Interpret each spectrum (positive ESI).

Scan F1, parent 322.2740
69.0697	76 <C5H9+>
84.0807	7 <C5H10N+>
98.0599	8 <C5H8NO+>
101.0596	68 <C5H9O2+>
116.0705	20 <C5H10NO2+>
118.0862	85 <C5H12NO2+>
130.0863	55 <C6H12NO2+>
166.1590	16 <C11H20N+>
184.1333	100 <C10H18NO2+>
186.1489	65 <C10H20NO2+>
198.1490	16 <C11H20NO2+>
252.1961	49 <C15H26NO2+ (C5H10 lost)>
254.2117	74 <C15H28NO2+ (C5H8 lost)>
322.2744	20 <C20H36NO2+ precursor>
Interpretation: C20H36NO2+; most likely C20H35NO2 as [M+H]+. No structure assigned. Confidence 0.88. RT 637 s.

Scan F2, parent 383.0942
123.0459	9
153.0005	11 <C7H5O2S+>
194.0726	7
195.0805	6 <C14H11O+>
229.0318	3
260.1194	6
273.1281	3
275.0374	100 <C14H11O4S+>
286.0989	5
287.1068	39 <C20H15O2+ (CH4O3S lost)>
299.1067	10 <C21H15O2+ (H4O3S lost)>
301.1224	17 <C21H17O2+ (H2O3S lost)>
302.1300	10
383.0944	24 <C21H19O5S+ precursor>
Interpretation: The ion is C21H19O5S+. Likely class: Benzene and substituted derivatives. Confidence 0.96. RT 631 s.

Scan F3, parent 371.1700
59.0490	18 <C3H7O+>
133.0284	3
149.0235	39 <C8H5O3+>
189.0548	19 <C11H9O3+>
193.0497	100 <C10H9O4+>
207.0654	5 <C11H11O4+>
233.0800	3
251.0899	2
255.0864	31 <C12H15O6+>
295.1177	35 <C15H19O6+ (C3H8O2 lost)>
309.1331	4 <C16H21O6+ (C2H6O2 lost)>
Interpretation: C18H27O8+; most likely C18H26O8 as [M+H]+. No structure assigned. Likely class: Benzene and substituted derivatives. Confidence 0.97. RT 613 s.

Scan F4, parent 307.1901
109.0647	4 <C7H9O+>
123.0805	8 <C8H11O+>
127.0757	4
141.0545	3
151.0755	100 <C9H11O2+>
165.0905	4
189.1275	33 <C13H17O+>
207.1381	47 <C13H19O2+>
231.1383	15 <C15H19O2+ (C3H8O2 lost)>
233.1160	3
247.1317	4
249.1489	10 <C15H21O3+ (C3H6O lost)>
289.1808	5
307.1923	14 <C18H27O4+ precursor>
Interpretation: The ion is C18H27O4+. Confidence 0.98. RT 665 s.

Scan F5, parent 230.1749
85.1010	24 <C6H13+>
86.0599	19 <C4H8NO+>
101.0596	33 <C5H9O2+>
102.1276	13 <C6H16N+>
114.0549	100 <C5H8NO2+>
129.0546	39 <C6H9O3+>
147.1170	2
170.1540	10 <C10H20NO+ (C2H4O2 lost)>
189.1273	4
198.1490	84 <C11H20NO2+ (CH4O lost)>
230.1756	3 <C12H24NO3+ precursor>
Interpretation: C12H24NO3+; most likely C12H23NO3 as [M+H]+. No structure assigned. Likely class: Fatty Acyls. Confidence 0.99. RT 661 s.

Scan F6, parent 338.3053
69.0697	41 <C5H9+>
70.0649	31 <C4H8N+>
114.0912	30 <C6H12NO+>
138.1278	97 <C9H16N+>
166.1592	35 <C11H20N+>
168.1384	97 <C10H18NO+>
170.1540	36 <C10H20NO+>
193.0495	24
194.0531	35
238.2168	54 <C15H28NO+>
254.2116	43 <C15H28NO2+ (C6H12 lost)>
268.2273	100 <C16H30NO2+ (C5H10 lost)>
270.2427	32 <C16H32NO2+ (C5H8 lost)>
338.3054	35 <C21H40NO2+ precursor>
Interpretation: The ion is C21H40NO2+. Confidence 0.92. RT 660 s.

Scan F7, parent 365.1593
69.0697	12 <C5H9+>
87.0803	4
193.0132	100 <C9H5O5+>
211.0235	5 <C9H7O6+>
243.0646	3
279.0864	18 <C14H15O6+ (C5H10O lost)>
365.1590	4 <C19H25O7+ precursor>
Interpretation: Tentative composition C19H25O7+. Confidence 0.83. RT 661 s.

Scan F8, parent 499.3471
57.0333	51 <C3H5O+>
59.0490	52 <C3H7O+>
73.0282	18 <C3H5O2+>
75.0438	100 <C3H7O2+>
91.0387	16 <C3H7O3+>
97.0652	11 <C6H9O+>
99.0809	10 <C6H11O+>
109.0655	7 <C7H9O+>
113.0605	6 <C6H9O2+>
115.0752	27 <C6H11O2+>
117.0911	19 <C6H13O2+>
122.0718	10
133.0858	68 <C6H13O3+>
135.0813	6 <C9H11O+>
Interpretation: The ion is C24H51O10+. Confidence 0.97. RT 653 s.

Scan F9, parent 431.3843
88.9377	3
95.0857	4
137.1327	2
220.8651	2
238.0296	2
287.7325	2
306.3145	10 <C21H40N+>
324.3260	38 <C21H42NO+>
348.3307	4
355.8099	4
365.3561	5
377.3528	13 <C24H45N2O+ (3 H2O lost)>
395.3631	100 <C24H47N2O2+ (2 H2O lost)>
413.3724	10 <C24H49N2O3+ (H2O lost)>
Interpretation: C24H51N2O4+; most likely C24H50N2O4 as [M+H]+. No structure assigned. Confidence 0.88. RT 615 s.

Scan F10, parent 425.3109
57.0335	5 <C3H5O+>
59.0490	100 <C3H7O+>
117.0910	41 <C6H13O2+>
131.0706	4 <C6H11O3+>
316.0915	4
389.2063	7
393.2247	3
Interpretation: PPG (7), CC(O)COC(C)COC(C)COC(C)COC(C)COC(C)COC(C)CO; C21H44O8, [M+H]+. No standard was run. Likely class: Organooxygen compounds. Confidence 0.96. RT 680 s.
Ranked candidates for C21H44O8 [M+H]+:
- PPG (7), CC(O)COC(C)COC(C)COC(C)COC(C)COC(C)COC(C)CO (96%)
- something else (4%)

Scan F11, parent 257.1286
184.1122	8 <C13H14N+ (C2H3NO2 lost)>
197.0831	5
200.0942	8
201.1390	8 <C13H17N2+ (C2O2 lost)>
212.1071	23 <C14H14NO+ (CH3NO lost)>
213.0662	5 <C12H9N2O2+ (C3H8 lost)>
214.1078	7
228.0891	38 <C13H12N2O2+•>
229.0988	35
229.1337	100 <C14H17N2O+ (CO lost)>
239.1200	5
240.1024	6 <C15H14NO2+ (NH3 lost)>
242.1052	49 <C14H14N2O2+•>
257.1296	77 <C15H17N2O2+ precursor>
Interpretation: The ion is C15H17N2O2+. Confidence 1.00. RT 683 s.

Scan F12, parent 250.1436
85.1010	15 <C6H13+>
102.1275	7 <C6H16N+>
130.0288	3
148.0393	78 <C8H6NO2+>
149.0233	100 <C8H5O3+>
205.0971	5
232.0769	2
232.1328	8 <C14H18NO2+ (H2O lost)>
Interpretation: The ion is C14H20NO3+. Likely class: Benzene and substituted derivatives. Confidence 1.00. RT 624 s.

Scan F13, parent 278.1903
84.0806	6 <C5H10N+>
91.0540	24 <C7H7+ benzyl/tropylium>
105.0697	26 <C8H9+>
117.0698	26 <C9H9+>
129.0699	3 <C10H9+>
155.0855	9 <C12H11+>
178.0775	3
179.0853	4 <C14H11+ (C6H13N lost)>
191.0855	19 <C15H11+ (C5H13N lost)>
205.1012	8 <C16H13+ (*C=C1c2ccccc2CCc2ccccc21)>
207.1171	3 <C16H15+ (*C=C1c2ccccc2CCc2ccccc21)>
218.1085	7
233.1324	79 <C18H17+ (C2H7N lost)>
278.1904	100 <C20H24N+ precursor>
Interpretation: [M+H]+, C20H23N, CN(C)CCC=C1c2ccccc2CCc2ccccc21, Amitriptyline [level 2]. Class: Benzenoids > Dibenzocycloheptenes. RT 626 s.

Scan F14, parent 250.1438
85.1010	15 <C6H13+>
102.1275	7 <C6H16N+>
130.0286	3
148.0393	74 <C8H6NO2+>
149.0233	100 <C8H5O3+>
205.0970	6
232.1329	8 <C14H18NO2+ (H2O lost)>
Interpretation: The ion is C14H20NO3+. Likely class: Benzene and substituted derivatives. Confidence 1.00. RT 622 s.

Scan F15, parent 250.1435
85.1010	15 <C6H13+>
102.1276	7 <C6H16N+>
130.0289	3
148.0394	74 <C8H6NO2+>
149.0233	100 <C8H5O3+>
205.0968	2
232.1331	7 <C14H18NO2+ (H2O lost)>
Interpretation: The ion is C14H20NO3+. Likely class: Benzene and substituted derivatives. Confidence 1.00. RT 632 s.

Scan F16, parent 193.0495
119.0853	2
133.0647	2
133.1011	4
147.0806	3
147.1166	2
149.0233	79 <C8H5O3+ (C2H4O lost)>
151.0753	4
155.0703	4
165.0182	4 <C8H5O4+ (C2H4 lost)>
165.1276	3
175.0755	2
175.1116	2
178.0774	4
193.0497	100 <C10H9O4+ precursor>
Interpretation: The ion is C10H9O4+. May be an in-source fragment. Confidence 0.98. RT 654 s.

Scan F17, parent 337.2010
97.0284	21 <C5H5O2+>
129.0547	6 <C6H9O3+>
151.0756	25 <C9H11O2+>
161.0965	2
189.1277	7 <C13H17O+>
191.1435	4 <C13H19O+>
207.1382	11 <C13H19O2+>
217.1223	3
235.1332	100 <C14H19O3+>
249.1116	2
287.1649	3
305.1752	8 <C18H25O4+ (CH4O lost)>
319.1924	3
337.2012	28 <C19H29O5+ precursor>
Interpretation: The ion is C19H29O5+. Confidence 1.00. RT 678 s.

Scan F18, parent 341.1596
107.0850	3
133.0280	4 <C8H5O2+>
149.0234	43 <C8H5O3+>
161.0958	3
163.1114	4
167.0332	5 <C8H7O4+>
193.0496	100 <C10H9O4+>
239.1057	3
253.1068	55 <C13H17O5+ (C4H8O2 lost)>
255.0858	23 <C12H15O6+ (C5H10O lost)>
279.1227	69 <C15H19O5+ (C2H6O2 lost)>
281.1531	4
323.2037	4
323.3070	3
Interpretation: C17H25O7+; most likely C17H24O7 as [M+H]+. No structure assigned. Likely class: Benzene and substituted derivatives. Confidence 0.94. RT 642 s.

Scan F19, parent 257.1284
184.1123	8 <C13H14N+ (C2H3NO2 lost)>
197.0833	5
200.0943	8
201.1389	9 <C13H17N2+ (C2O2 lost)>
212.1071	24 <C14H14NO+ (CH3NO lost)>
213.0658	5 <C12H9N2O2+ (C3H8 lost)>
214.1073	6
228.0891	38 <C13H12N2O2+•>
229.0988	35
229.1337	100 <C14H17N2O+ (CO lost)>
239.1194	5
240.1023	7 <C15H14NO2+ (NH3 lost)>
242.1052	51 <C14H14N2O2+•>
257.1295	74 <C15H17N2O2+ precursor>
Interpretation: The ion is C15H17N2O2+. Confidence 1.00. RT 685 s.

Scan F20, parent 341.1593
149.0235	38 <C8H5O3+>
163.1115	3
167.0339	4 <C8H7O4+>
173.0963	4 <C12H13O+>
182.1180	3
187.1120	3
193.0498	100 <C10H9O4+>
253.1071	50 <C13H17O5+ (C4H8O2 lost)>
255.0866	18 <C12H15O6+ (C5H10O lost)>
267.1396	4
279.1231	66 <C15H19O5+ (C2H6O2 lost)>
295.1374	4
295.1703	6
323.2026	6
Interpretation: C17H25O7+; most likely C17H24O7 as [M+H]+. No structure assigned. Likely class: Benzene and substituted derivatives. Confidence 0.94. RT 643 s.

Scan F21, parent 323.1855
69.0698	3
97.0282	3
151.0753	15 <C9H11O2+>
179.0702	4
184.1331	3
189.1273	5 <C13H17O+>
207.1382	6 <C13H19O2+>
217.1218	4 <C14H17O2+>
235.1329	100 <C14H19O3+ (C4H8O2 lost)>
249.1109	3
267.1213	3
287.1642	3
305.1741	8 <C18H25O4+ (H2O lost)>
323.1891	26
Interpretation: The ion is C18H27O5+. Confidence 1.00. RT 625 s.

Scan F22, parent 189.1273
105.0699	3 <C8H9+ (C5H8O lost)>
119.0855	5 <C9H11+ (C4H6O lost)>
133.0651	2 <C9H9O+ (C4H8 lost)>
133.1013	4 <C10H13+ (C3H4O lost)>
143.0858	4 <C11H11+ (C2H6O lost)>
145.1014	9 <C11H13+ (C2H4O lost)>
147.0805	5 <C10H11O+ (C3H6 lost)>
147.1170	7 <C11H15+ (C2H2O lost)>
156.0935	12 <C12H12+•>
159.1171	8 <C12H15+ (CH2O lost)>
161.0965	5 <C11H13O+ (C2H4 lost)>
171.1170	45 <C13H15+ (H2O lost)>
174.1040	5 <C12H14O+•>
189.1275	100 <C13H17O+ precursor>
Interpretation: The ion is C13H17O+. Confidence 1.00. RT 667 s.

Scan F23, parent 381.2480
59.0490	71 <C3H7O+>
85.0644	4 <C5H9O+>
95.0857	2
103.0751	21 <C5H11O2+>
105.0698	6 <C8H9+>
117.0911	5 <C6H13O2+>
119.0854	5 <C9H11+>
131.0703	100 <C6H11O3+>
145.1010	2
151.0750	2
229.1584	4
246.1846	3
Interpretation: C18H37O8+; most likely C18H36O8 as [M+H]+. No structure assigned. Likely class: Organooxygen compounds. Confidence 0.94. RT 619 s.
Ranked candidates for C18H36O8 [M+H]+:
- CC(O)COC(C)COC(C)COC(C)COC(C)COC(C)C(=O)O (in silico) (18%)
- CC(O)COC(C)COC(C)COC(C)C(=O)OC(C)COC(C)CO (5%)
- CC(O)COC(C)COC(C)COC(C)COC(C)COCCC(=O)O (3%)
- something else (74%)

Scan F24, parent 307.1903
123.0803	8 <C8H11O+>
127.0755	5 <C7H11O2+>
151.0754	100 <C9H11O2+>
187.1119	4 <C13H15O+>
189.1275	30 <C13H17O+>
205.1213	4 <C13H17O2+>
207.1379	46 <C13H19O2+>
231.1382	9 <C15H19O2+ (C3H8O2 lost)>
233.1157	4
247.1315	4
249.1486	7 <C15H21O3+ (C3H6O lost)>
271.1691	5 <C18H23O2+ (2 H2O lost)>
289.1811	7
307.1928	14 <C18H27O4+ precursor>
Interpretation: The ion is C18H27O4+. Confidence 1.00. RT 673 s.

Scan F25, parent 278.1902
84.0805	7 <C5H10N+>
91.0539	24 <C7H7+ benzyl/tropylium>
105.0696	25 <C8H9+>
117.0696	27 <C9H9+>
129.0696	3 <C10H9+>
155.0854	10 <C12H11+>
178.0774	3
179.0853	4 <C14H11+ (C6H13N lost)>
191.0853	18 <C15H11+ (C5H13N lost)>
205.1009	7 <C16H13+ (*C=C1c2ccccc2CCc2ccccc21)>
207.1164	3 <C16H15+ (*C=C1c2ccccc2CCc2ccccc21)>
218.1081	7
233.1322	77 <C18H17+ (C2H7N lost)>
278.1901	100 <C20H24N+ precursor>
Interpretation: Amitriptyline, C20H23N, [M+H]+, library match (level 2). SMILES CN(C)CCC=C1c2ccccc2CCc2ccccc21. Compound class: Dibenzocycloheptenes. RT 627 s.

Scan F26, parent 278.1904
84.0806	10 <C5H10N+>
91.0541	30 <C7H7+ benzyl/tropylium>
105.0698	33 <C8H9+>
117.0699	33 <C9H9+>
129.0699	4 <C10H9+>
155.0857	11 <C12H11+>
178.0779	3
179.0856	5 <C14H11+ (C6H13N lost)>
191.0857	21 <C15H11+ (C5H13N lost)>
205.1013	9 <C16H13+ (*C=C1c2ccccc2CCc2ccccc21)>
218.1092	9 <C17H14+•>
233.1327	83 <C18H17+ (C2H7N lost)>
234.1360	13
278.1906	100 <C20H24N+ precursor>
Interpretation: Level 2: Amitriptyline | C20H23N | [M+H]+ | CN(C)CCC=C1c2ccccc2CCc2ccccc21. (Dibenzocycloheptenes). RT 617 s.

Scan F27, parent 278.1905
84.0806	10 <C5H10N+>
91.0541	30 <C7H7+ benzyl/tropylium>
105.0698	31 <C8H9+>
117.0698	33 <C9H9+>
129.0700	4 <C10H9+>
155.0857	11 <C12H11+>
178.0778	4
179.0857	5 <C14H11+ (C6H13N lost)>
191.0857	20 <C15H11+ (C5H13N lost)>
205.1013	8 <C16H13+ (*C=C1c2ccccc2CCc2ccccc21)>
218.1091	8
233.1326	83 <C18H17+ (C2H7N lost)>
234.1360	13
278.1906	100 <C20H24N+ precursor>
Interpretation: Level 2: Amitriptyline | C20H23N | [M+H]+ | CN(C)CCC=C1c2ccccc2CCc2ccccc21. Class: Dibenzocycloheptenes. RT 618 s.

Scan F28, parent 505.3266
248.2012	3
365.2432	3
371.2694	3
389.2798	9 <C23H37N2O3+>
425.3164	4
469.2507	2
469.3060	42 <C28H41N2O4+ (2 H2O lost)>
470.3088	7
487.2288	5
487.2576	5
487.3164	100 <C28H43N2O5+ (H2O lost)>
488.3197	17
505.3274	36 <C28H45N2O6+ precursor>
Interpretation: C28H45N2O6+; most likely C28H44N2O6 as [M+H]+. No structure assigned. Confidence 0.91. RT 629 s.

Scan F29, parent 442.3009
59.0489	31 <C3H7O+>
73.0646	5 <C4H9O+>
117.0545	100 <C5H9O3+>
131.0705	6 <C6H11O3+>
145.0862	6 <C7H13O3+>
424.2911	7 <C20H42NO8+ (H2O lost)>
442.2953	41
Interpretation: Tentative composition C20H44NO9+. Confidence 0.78. RT 639 s.

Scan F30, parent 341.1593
133.0290	4
149.0234	38 <C8H5O3+>
167.0340	4
176.0530	12
193.0496	100 <C10H9O4+>
217.0856	2
253.1071	52 <C13H17O5+ (C4H8O2 lost)>
255.0861	19 <C12H15O6+ (C5H10O lost)>
279.1227	66 <C15H19O5+ (C2H6O2 lost)>
295.1332	3
322.3102	3
323.0864	3
323.2013	3
323.3063	7
Interpretation: C17H25O7+; most likely C17H24O7 as [M+H]+. No structure assigned. Likely class: Benzene and substituted derivatives. Confidence 0.94. RT 651 s.

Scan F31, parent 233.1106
83.0854	2
149.0431	1
151.0326	58 <C7H7N2S+ (C6H10 lost)>
233.1111	100 <C13H17N2S+ precursor>
Interpretation: C13H17N2S+; most likely C13H16N2S as [M+H]+. No structure assigned. Confidence 0.96. RT 634 s.
Ranked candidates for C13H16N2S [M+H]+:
- N-Cyclohexyl-1,3-benzothiazol-2-amine, c1ccc2sc(NC3CCCCC3)nc2c1 (33%)
- something else (67%)

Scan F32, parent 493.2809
100.1119	100 <C6H14N+>
130.0286	24
149.0233	58 <C8H5O3+>
159.0550	8 <C9H7N2O+>
229.1335	56 <C14H17N2O+>
230.1174	50 <C14H16NO2+>
246.1606	9 <C14H20N3O+>
248.1283	37 <C14H18NO3+>
329.2222	11 <C20H29N2O2+>
375.1806	10 <C22H23N4O2+>
376.1651	42 <C22H22N3O3+>
394.1759	45 <C22H24N3O4+ (C6H13N lost)>
475.2707	45 <C28H35N4O3+ (H2O lost)>
493.2841	38 <C28H37N4O4+ precursor>
Interpretation: The ion is C28H37N4O4+. Likely class: Benzene and substituted derivatives. Confidence 0.96. RT 666 s.

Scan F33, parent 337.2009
97.0283	22 <C5H5O2+>
129.0547	6 <C6H9O3+>
151.0755	25 <C9H11O2+>
175.1123	3
189.1276	8 <C13H17O+>
191.1435	4
207.1381	11 <C13H19O2+>
217.1226	3
235.1331	100 <C14H19O3+>
249.1123	3
287.1639	3
305.1753	10 <C18H25O4+ (CH4O lost)>
319.1918	3
337.2015	31 <C19H29O5+ precursor>
Interpretation: The ion is C19H29O5+. Confidence 1.00. RT 677 s.

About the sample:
Source given for the study: environmental samples
Mass spectrometer: Q Exactive
Preparation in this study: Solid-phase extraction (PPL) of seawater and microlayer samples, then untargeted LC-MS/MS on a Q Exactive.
Extract: solid-phase extraction (PPL)
Setting: seaspray mesocosm
Material: total organic matter
Title: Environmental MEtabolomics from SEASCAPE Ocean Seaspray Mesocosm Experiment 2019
